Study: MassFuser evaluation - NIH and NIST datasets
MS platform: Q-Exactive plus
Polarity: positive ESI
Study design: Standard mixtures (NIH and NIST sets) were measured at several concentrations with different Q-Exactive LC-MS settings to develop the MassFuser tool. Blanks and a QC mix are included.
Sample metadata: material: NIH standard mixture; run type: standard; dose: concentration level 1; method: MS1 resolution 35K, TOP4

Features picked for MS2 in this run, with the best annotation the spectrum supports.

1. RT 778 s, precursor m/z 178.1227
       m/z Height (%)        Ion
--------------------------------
  178.1227        100 precursor
  155.9747          2
  146.9615          4
  128.9509          9
  120.0525          2
  119.0492         49   C8H7O+
   91.0543         12    C7H7+
   88.9688          2
   88.0216          3
   59.0735          1
   58.0656         19   C3H8N+
   55.9349          2
What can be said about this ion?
Composition C11H16NO+; not identified further.
Ranked candidates for C11H16NO [M]+: 0.34 (3-formylphenyl)methyl-trimethylazanium, C[N+](C)(C)Cc1cccc(C=O)c1; 0.27 (2-formylphenyl)methyl-trimethylazanium, C[N+](C)(C)Cc1ccccc1C=O; 0.16 trimethyl(phenacyl)azanium, C[N+](C)(C)CC(=O)c1ccccc1; 0.04 (4-formylphenyl)methyl-trimethylazanium, C[N+](C)(C)Cc1ccc(C=O)cc1; 0.19 other

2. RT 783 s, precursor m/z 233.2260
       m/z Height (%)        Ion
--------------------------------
  233.2261         60 precursor
  228.9622          4
  210.9513         13
  201.9283          5
  151.1486          5  C11H19+
  149.1327         17  C11H17+
  135.1169         59  C10H15+
  123.1167          5   C9H15+
  121.1012        100   C9H13+
  109.1011         23   C8H13+
  107.0856         27   C8H11+
   97.1013          4   C7H13+
   95.0856         55   C7H11+
   93.0698         40    C7H9+
   84.9600          6
   83.0859          6   C6H11+
   81.0700         43    C6H9+
   79.0545         20    C6H7+
   73.0286          5
   69.0704          7    C5H9+
   67.0544         27    C5H7+
   57.0704          6    C4H9+
What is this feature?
Composition C17H29+; not identified further.
Ranked candidates for C17H30O [M+H-H2O]+: 0.10 heptadeca-7,9,12-trien-6-ol, CCCCC=CCC=CC=CC(O)CCCCC; 0.04 C=CCCCCCC(O)C=CC=CCCCCC (in silico); 0.86 other

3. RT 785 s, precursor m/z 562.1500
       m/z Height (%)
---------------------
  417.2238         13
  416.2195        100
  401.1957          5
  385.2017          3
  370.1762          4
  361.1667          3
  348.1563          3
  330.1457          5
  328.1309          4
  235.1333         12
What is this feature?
No annotation.

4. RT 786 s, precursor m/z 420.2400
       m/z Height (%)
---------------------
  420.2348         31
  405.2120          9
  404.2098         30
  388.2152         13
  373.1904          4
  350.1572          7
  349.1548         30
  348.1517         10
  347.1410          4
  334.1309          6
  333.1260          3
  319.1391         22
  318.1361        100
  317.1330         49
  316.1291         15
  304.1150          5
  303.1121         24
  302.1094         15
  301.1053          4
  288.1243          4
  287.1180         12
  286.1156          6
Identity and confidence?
No annotation.

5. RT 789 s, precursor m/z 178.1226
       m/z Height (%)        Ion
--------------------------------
  178.1227        100 precursor
  155.9748          2
  146.9612          5
  128.9508          7
  120.0526          2
  119.0492         47   C8H7O+
   91.0543         12    C7H7+
   88.9685          2
   88.0216          2
   59.0734          2
   58.0656         19   C3H8N+
   55.9349          2
Annotation?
Composition C11H16NO+; not identified further.
Ranked candidates for C11H16NO [M]+: 0.34 (3-formylphenyl)methyl-trimethylazanium, C[N+](C)(C)Cc1cccc(C=O)c1; 0.27 (2-formylphenyl)methyl-trimethylazanium, C[N+](C)(C)Cc1ccccc1C=O; 0.16 trimethyl(phenacyl)azanium, C[N+](C)(C)CC(=O)c1ccccc1; 0.04 (4-formylphenyl)methyl-trimethylazanium, C[N+](C)(C)Cc1ccc(C=O)cc1; 0.19 other
